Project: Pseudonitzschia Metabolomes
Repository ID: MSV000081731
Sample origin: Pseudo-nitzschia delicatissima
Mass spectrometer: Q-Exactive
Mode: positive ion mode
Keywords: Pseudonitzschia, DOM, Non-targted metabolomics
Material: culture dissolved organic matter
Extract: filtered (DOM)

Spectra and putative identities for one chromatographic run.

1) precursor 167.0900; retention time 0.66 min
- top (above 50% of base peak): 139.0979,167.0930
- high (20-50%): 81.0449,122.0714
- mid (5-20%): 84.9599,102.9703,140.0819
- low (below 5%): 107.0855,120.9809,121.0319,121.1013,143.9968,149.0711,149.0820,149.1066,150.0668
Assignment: Likely formula C7H10N4O ([M+H]+, ion C7H11N4O+).
Assigned peaks: 81.0449 = C4H5N2+; 122.0714 = C6H8N3+; 139.0979 = C6H11N4+; 140.0819 = C6H10N3O+; 167.0930 = C7H11N4O+ precursor

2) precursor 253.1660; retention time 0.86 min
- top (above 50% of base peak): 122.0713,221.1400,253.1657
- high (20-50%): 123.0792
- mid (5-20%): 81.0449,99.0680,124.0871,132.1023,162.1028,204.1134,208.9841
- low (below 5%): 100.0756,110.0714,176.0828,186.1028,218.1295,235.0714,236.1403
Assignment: The ion is C12H21N4O2+.
Assigned peaks: 81.0449 = C4H5N2+; 110.0714 = C5H8N3+; 122.0713 = C6H8N3+; 123.0792 = C6H9N3+•; 124.0871 = C6H10N3+; 132.1023 = C6H14NO2+; 162.1028 = C9H12N3+; 204.1134 = C11H14N3O+; 253.1657 = C12H21N4O2+ precursor

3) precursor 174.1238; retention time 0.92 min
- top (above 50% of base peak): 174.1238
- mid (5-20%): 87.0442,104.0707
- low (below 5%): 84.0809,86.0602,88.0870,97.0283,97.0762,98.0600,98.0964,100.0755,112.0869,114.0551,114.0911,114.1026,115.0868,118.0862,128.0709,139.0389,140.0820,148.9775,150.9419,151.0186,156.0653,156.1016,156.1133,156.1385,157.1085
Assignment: Likely formula C7H15N3O2 ([M+H]+, ion C7H16N3O2+).
Possible structures for C7H15N3O2 [M+H]+ (probability): 4-[[amino(dimethylamino)methylidene]amino]butanoic acid, CN(C)C(N)=NCCCC(=O)O 0.13; CN=C(NC)NCCCC(=O)O (in silico) 0.05; NIO, CC(=N)NCCCC(N)C(=O)O 0.04; not listed 0.78
Assigned peaks: 84.0809 = C5H10N+; 86.0602 = C4H8NO+; 87.0442 = C4H7O2+; 88.0870 = C3H10N3+; 97.0762 = C5H9N2+; 98.0600 = C5H8NO+; 98.0964 = C6H12N+; 100.0755 = C5H10NO+; 104.0707 = C4H10NO2+; 112.0869 = C5H10N3+; 114.0551 = C5H8NO2+; 114.0911 = C6H12NO+; 114.1026 = C5H12N3+; 115.0868 = C5H11N2O+; 118.0862 = C5H12NO2+; 128.0709 = C6H10NO2+; 140.0820 = C6H10N3O+; 156.1133 = C7H14N3O+; 174.1238 = C7H16N3O2+ precursor

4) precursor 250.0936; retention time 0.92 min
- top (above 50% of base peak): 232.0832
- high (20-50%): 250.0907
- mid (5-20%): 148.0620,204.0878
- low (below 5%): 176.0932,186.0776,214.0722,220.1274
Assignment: Likely formula C10H11N5O3 ([M+H]+, ion C10H12N5O3+).
Possible structures for C10H11N5O3 [M+H]+ (probability): O=C(O)C(=CCNc1ncnc2nc[nH]c12)CO (in silico) 0.08; 8,5'-Cyclo-2'-deoxyadenosine, Nc1ncnc2c1nc1n2C2CC(O)C(O2)C1O 0.06; not listed 0.86
Assigned peaks: 148.0620 = C6H6N5+; 186.0776 = C9H8N5+; 204.0878 = C9H10N5O+; 232.0832 = C10H10N5O2+

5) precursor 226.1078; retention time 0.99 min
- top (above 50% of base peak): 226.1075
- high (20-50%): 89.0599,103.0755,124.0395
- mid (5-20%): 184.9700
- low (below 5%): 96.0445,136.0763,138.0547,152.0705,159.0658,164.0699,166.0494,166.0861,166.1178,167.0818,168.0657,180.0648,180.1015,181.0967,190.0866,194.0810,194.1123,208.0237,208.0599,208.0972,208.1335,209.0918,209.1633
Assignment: Best ion formula, uncertain: C11H16NO4+.
Assigned peaks: 89.0599 = C4H9O2+; 96.0445 = C5H6NO+; 103.0755 = C5H11O2+; 124.0395 = C6H6NO2+; 138.0547 = C7H8NO2+; 152.0705 = C8H10NO2+; 180.0648 = C9H10NO3+; 180.1015 = C10H14NO2+; 208.0972 = C11H14NO3+; 226.1075 = C11H16NO4+ precursor

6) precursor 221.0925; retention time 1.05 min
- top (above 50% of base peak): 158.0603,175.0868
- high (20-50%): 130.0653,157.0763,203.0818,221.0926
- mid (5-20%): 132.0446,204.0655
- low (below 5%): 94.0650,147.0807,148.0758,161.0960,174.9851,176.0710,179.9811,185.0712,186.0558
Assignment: The ion is C11H13N2O3+. Class: Indoles and derivatives. May be an in-source fragment.
Assigned peaks: 130.0653 = C9H8N+; 132.0446 = C8H6NO+; 157.0763 = C10H9N2+; 158.0603 = C10H8NO+; 175.0868 = C10H11N2O+; 203.0818 = C11H11N2O2+; 204.0655 = C11H10NO3+; 221.0926 = C11H13N2O3+ precursor

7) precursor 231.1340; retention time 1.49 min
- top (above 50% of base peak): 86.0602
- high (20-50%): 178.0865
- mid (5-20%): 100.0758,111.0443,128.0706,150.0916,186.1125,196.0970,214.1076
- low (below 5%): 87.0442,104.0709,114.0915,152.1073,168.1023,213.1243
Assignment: Likely formula C10H18N2O4 ([M+H]+, ion C10H19N2O4+). Class: Carboxylic acids and derivatives.
Assigned peaks: 86.0602 = C4H8NO+; 100.0758 = C5H10NO+; 111.0443 = C6H7O2+; 128.0706 = C6H10NO2+; 150.0916 = C9H12NO+; 178.0865 = C10H12NO2+; 186.1125 = C9H16NO3+; 196.0970 = C10H14NO3+; 214.1076 = C10H16NO4+

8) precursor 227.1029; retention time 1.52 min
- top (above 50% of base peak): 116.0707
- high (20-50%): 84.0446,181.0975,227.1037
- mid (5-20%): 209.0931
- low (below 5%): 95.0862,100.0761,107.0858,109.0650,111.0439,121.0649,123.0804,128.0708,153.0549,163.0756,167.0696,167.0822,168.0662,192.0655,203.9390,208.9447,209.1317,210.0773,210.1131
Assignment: Tentative: PyroGlu-Pro (C10H14N2O4, [M+H]+), O=C1CCC(C(=O)N2CCCC2C(=O)O)N1, or a close isomer. (Organic acids and derivatives > Carboxylic acids and derivatives).
Assigned peaks: 84.0446 = C4H6NO+; 116.0707 = C5H10NO2+; 167.0696 = C9H11O3+; 167.0822 = C8H11N2O2+; 181.0975 = C9H13N2O2+; 192.0655 = C10H10NO3+; 209.0931 = C10H13N2O3+; 210.0773 = C10H12NO4+; 227.1037 = C10H15N2O4+ precursor

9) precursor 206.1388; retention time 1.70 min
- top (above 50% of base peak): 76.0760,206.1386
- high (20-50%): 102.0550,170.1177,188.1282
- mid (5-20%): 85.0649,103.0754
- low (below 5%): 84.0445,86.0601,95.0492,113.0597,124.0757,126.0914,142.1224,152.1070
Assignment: [M+H]+, C9H19NO4, CC(C)(CO)C(O)C(=O)NCCCO, Dexpanthenol [level 2]. (Lipids and lipid-like molecules > Fatty Acyls).
Assigned peaks: 76.0760 = C3H10NO+; 84.0445 = C4H6NO+; 85.0649 = C5H9O+; 86.0601 = C4H8NO+; 95.0492 = C6H7O+; 102.0550 = C4H8NO2+ (*C(=O)NCCCO); 103.0754 = C5H11O2+ (*C(O)C(C)(C)CO); 113.0597 = C6H9O2+; 124.0757 = C7H10NO+; 142.1224 = C8H16NO+; 152.1070 = C9H14NO+; 170.1177 = C9H16NO2+; 188.1282 = C9H18NO3+; 206.1386 = C9H20NO4+ precursor

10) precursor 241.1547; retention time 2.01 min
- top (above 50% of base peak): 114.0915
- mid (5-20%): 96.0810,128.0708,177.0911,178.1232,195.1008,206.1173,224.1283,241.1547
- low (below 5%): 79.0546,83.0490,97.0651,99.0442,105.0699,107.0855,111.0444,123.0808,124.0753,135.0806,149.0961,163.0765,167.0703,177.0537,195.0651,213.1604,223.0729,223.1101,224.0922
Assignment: The ion is C12H21N2O3+.
Assigned peaks: 96.0810 = C6H10N+; 114.0915 = C6H12NO+; 128.0708 = C6H10NO2+; 177.0911 = C11H13O2+; 178.1232 = C11H16NO+; 195.1008 = C11H15O3+; 206.1173 = C12H16NO2+; 224.1283 = C12H18NO3+; 241.1547 = C12H21N2O3+ precursor

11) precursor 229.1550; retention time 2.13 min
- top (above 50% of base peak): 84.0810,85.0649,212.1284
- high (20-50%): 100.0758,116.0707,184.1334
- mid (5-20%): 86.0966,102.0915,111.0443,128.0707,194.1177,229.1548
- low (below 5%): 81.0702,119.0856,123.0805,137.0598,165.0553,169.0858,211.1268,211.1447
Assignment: The ion is C11H21N2O3+.
Assigned peaks: 84.0810 = C5H10N+; 85.0649 = C5H9O+; 86.0966 = C5H12N+; 100.0758 = C5H10NO+; 102.0915 = C5H12NO+; 111.0443 = C6H7O2+; 116.0707 = C5H10NO2+; 128.0707 = C6H10NO2+; 184.1334 = C10H18NO2+; 194.1177 = C11H16NO2+; 212.1284 = C11H18NO3+; 229.1548 = C11H21N2O3+ precursor

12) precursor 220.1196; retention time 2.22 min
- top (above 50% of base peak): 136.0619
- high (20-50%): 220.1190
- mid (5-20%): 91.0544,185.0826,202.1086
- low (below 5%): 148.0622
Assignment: Best structure, with high confidence: Zeatin, CC(=CCNc1nc[nH]c2ncnc1-2)CO (C10H13N5O, [M+H]+). Class: Imidazopyrimidines.
Possible structures for C10H13N5O [M+H]+ (probability): Zeatin, CC(=CCNc1nc[nH]c2ncnc1-2)CO 0.93; not listed 0.07
Assigned peaks: 91.0544 = C7H7+; 136.0619 = C5H6N5+ protonated adenine; 185.0826 = C10H9N4+; 202.1086 = C10H12N5+; 220.1190 = C10H14N5O+ precursor

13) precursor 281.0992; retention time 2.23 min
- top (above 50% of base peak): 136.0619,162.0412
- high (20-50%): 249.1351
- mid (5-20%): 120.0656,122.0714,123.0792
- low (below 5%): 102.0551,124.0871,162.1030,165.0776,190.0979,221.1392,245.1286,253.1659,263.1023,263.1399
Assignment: Likely formula C10H12N6O4 ([M+H]+, ion C10H13N6O4+).
Possible structures for C10H12N6O4 [M+H]+ (probability): 3-hydroxy-2-(7H-purin-6-ylcarbamoylamino)butanoic acid, CC(O)C(NC(=O)Nc1ncnc2nc[nH]c12)C(=O)O 0.47; not listed 0.53
Assigned peaks: 120.0656 = C4H10NO3+; 122.0714 = C6H8N3+; 123.0792 = C6H9N3+•; 136.0619 = C5H6N5+; 162.0412 = C6H4N5O+

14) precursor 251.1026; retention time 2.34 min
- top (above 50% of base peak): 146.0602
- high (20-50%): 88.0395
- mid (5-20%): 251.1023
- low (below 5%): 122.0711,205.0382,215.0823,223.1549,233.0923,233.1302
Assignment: Likely formula C12H14N2O4 ([M+H]+, ion C12H15N2O4+).
Possible structures for C12H14N2O4 [M+H]+ (probability): COC(=O)C(N)CC1(O)C(=O)Nc2ccccc21 (in silico) 0.10; not listed 0.90
Assigned peaks: 88.0395 = C3H6NO2+; 146.0602 = C9H8NO+; 215.0823 = C12H11N2O2+; 251.1023 = C12H15N2O4+ precursor

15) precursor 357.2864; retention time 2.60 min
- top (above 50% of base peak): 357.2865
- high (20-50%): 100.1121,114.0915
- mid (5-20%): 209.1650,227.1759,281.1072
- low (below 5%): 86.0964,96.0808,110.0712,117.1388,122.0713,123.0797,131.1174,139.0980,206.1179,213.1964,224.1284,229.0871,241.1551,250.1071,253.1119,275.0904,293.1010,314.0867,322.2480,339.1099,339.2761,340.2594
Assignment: Likely formula C18H36N4O3 ([M+H]+, ion C18H37N4O3+). Class: Carboxylic acids and derivatives.
Assigned peaks: 96.0808 = C6H10N+; 100.1121 = C6H14N+; 114.0915 = C6H12NO+; 117.1388 = C6H17N2+; 122.0713 = C6H8N3+; 209.1650 = C12H21N2O+; 227.1759 = C12H23N2O2+; 241.1551 = C12H21N2O3+; 322.2480 = C18H32N3O2+; 339.2761 = C18H35N4O2+; 340.2594 = C18H34N3O3+; 357.2865 = C18H37N4O3+ precursor

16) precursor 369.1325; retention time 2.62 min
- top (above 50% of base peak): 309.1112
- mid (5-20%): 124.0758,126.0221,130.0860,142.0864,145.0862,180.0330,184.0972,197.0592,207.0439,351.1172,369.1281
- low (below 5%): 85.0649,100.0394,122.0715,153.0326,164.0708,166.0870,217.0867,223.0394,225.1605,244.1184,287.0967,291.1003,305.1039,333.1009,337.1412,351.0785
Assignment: Likely formula C13H24N2O8S ([M+H]+, ion C13H25N2O8S+). Class: Carboxylic acids and derivatives.
Possible structures for C13H24N2O8S [M+H]+ (probability): CC(=O)OCC(C)(C)C(O)C(=O)NCCC(=O)NCCS(=O)(=O)O (in silico) 0.22; not listed 0.78
Assigned peaks: 124.0758 = C7H10NO+; 126.0221 = C2H8NO3S+; 130.0860 = C6H12NO2+; 142.0864 = C7H12NO2+; 145.0862 = C7H13O3+; 180.0330 = C5H10NO4S+; 184.0972 = C9H14NO3+; 207.0439 = C6H11N2O4S+; 309.1112 = C11H21N2O6S+

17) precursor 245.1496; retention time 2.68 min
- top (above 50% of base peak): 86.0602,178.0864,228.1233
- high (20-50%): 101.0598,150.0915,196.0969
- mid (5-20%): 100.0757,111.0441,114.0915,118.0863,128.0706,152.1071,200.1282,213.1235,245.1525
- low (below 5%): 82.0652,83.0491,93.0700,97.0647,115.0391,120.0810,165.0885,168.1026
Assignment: The ion is C11H21N2O4+.
Assigned peaks: 86.0602 = C4H8NO+; 100.0757 = C5H10NO+; 101.0598 = C5H9O2+; 111.0441 = C6H7O2+; 114.0915 = C6H12NO+; 115.0391 = C5H7O3+; 118.0863 = C5H12NO2+; 128.0706 = C6H10NO2+; 150.0915 = C9H12NO+; 152.1071 = C9H14NO+; 178.0864 = C10H12NO2+; 196.0969 = C10H14NO3+; 200.1282 = C10H18NO3+; 213.1235 = C10H17N2O3+; 228.1233 = C11H18NO4+; 245.1525 = C11H21N2O4+ precursor

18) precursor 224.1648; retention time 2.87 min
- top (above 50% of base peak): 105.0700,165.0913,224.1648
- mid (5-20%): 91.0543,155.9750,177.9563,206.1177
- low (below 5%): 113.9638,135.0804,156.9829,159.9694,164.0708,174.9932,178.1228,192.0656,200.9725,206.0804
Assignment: The ion is C13H22NO2+.
Assigned peaks: 91.0543 = C7H7+; 105.0700 = C8H9+; 165.0913 = C10H13O2+; 224.1648 = C13H22NO2+ precursor

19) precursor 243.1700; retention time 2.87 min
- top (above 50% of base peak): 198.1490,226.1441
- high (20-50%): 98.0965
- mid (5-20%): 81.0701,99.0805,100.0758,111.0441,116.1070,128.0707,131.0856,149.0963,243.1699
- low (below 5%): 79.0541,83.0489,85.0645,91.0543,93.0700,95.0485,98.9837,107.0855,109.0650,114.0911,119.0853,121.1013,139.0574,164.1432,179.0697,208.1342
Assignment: The ion is C12H23N2O3+.
Possible structures for C12H22N2O3 [M+H]+ (probability): NC(=O)CCCCC(=O)NCCCCCC=O (in silico) 0.11; not listed 0.89
Assigned peaks: 81.0701 = C6H9+; 98.0965 = C6H12N+; 99.0805 = C6H11O+; 100.0758 = C5H10NO+; 107.0855 = C8H11+; 109.0650 = C7H9O+; 111.0441 = C6H7O2+; 116.1070 = C6H14NO+; 128.0707 = C6H10NO2+; 131.0856 = C10H11+; 149.0963 = C10H13O+; 198.1490 = C11H20NO2+; 226.1441 = C12H20NO3+; 243.1699 = C12H23N2O3+ precursor

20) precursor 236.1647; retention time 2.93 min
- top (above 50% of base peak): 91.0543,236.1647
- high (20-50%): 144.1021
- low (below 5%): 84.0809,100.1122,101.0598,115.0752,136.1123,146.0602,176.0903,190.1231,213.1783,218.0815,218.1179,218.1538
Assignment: Likely formula C14H22NO2 ([M]+, ion C14H22NO2+).
Possible structures for C14H22NO2 [M]+ (probability): C[N+](C)(CCCCC(=O)O)Cc1ccccc1 (in silico) 0.17; not listed 0.83
Assigned peaks: 91.0543 = C7H7+; 101.0598 = C5H9O2+; 136.1123 = C9H14N+; 144.1021 = C7H14NO2+; 236.1647 = C14H22NO2+ precursor

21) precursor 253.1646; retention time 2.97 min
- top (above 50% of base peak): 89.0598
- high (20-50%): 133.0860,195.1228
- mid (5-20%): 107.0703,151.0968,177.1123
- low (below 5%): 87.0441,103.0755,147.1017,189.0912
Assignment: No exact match. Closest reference: Tetraethyleneglycol monobutyl ether, CCCCOCCOCCOCCOCCO ([M+H]+ 251.1853), shifted by +1.9793 (+O -CH2). That gives C11H24O6 ([M+H]+). Treat the relationship as a lead only.
Assigned peaks: 87.0441 = C4H7O2+; 89.0598 = C4H9O2+; 103.0755 = C5H11O2+; 107.0703 = C4H11O3+; 133.0860 = C6H13O3+; 147.1017 = C7H15O3+; 151.0968 = C6H15O4+; 177.1123 = C8H17O4+; 195.1228 = C8H19O5+

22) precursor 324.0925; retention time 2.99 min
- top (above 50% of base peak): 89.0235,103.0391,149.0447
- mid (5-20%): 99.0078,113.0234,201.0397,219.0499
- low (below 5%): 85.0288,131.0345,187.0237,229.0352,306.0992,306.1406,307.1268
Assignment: The ion is C11H18NO10+. Class: Carboxylic acids and derivatives.
Assigned peaks: 89.0235 = C3H5O3+; 99.0078 = C4H3O3+; 103.0391 = C4H7O3+; 113.0234 = C5H5O3+; 149.0447 = C5H9O5+; 201.0397 = C8H9O6+; 219.0499 = C8H11O7+
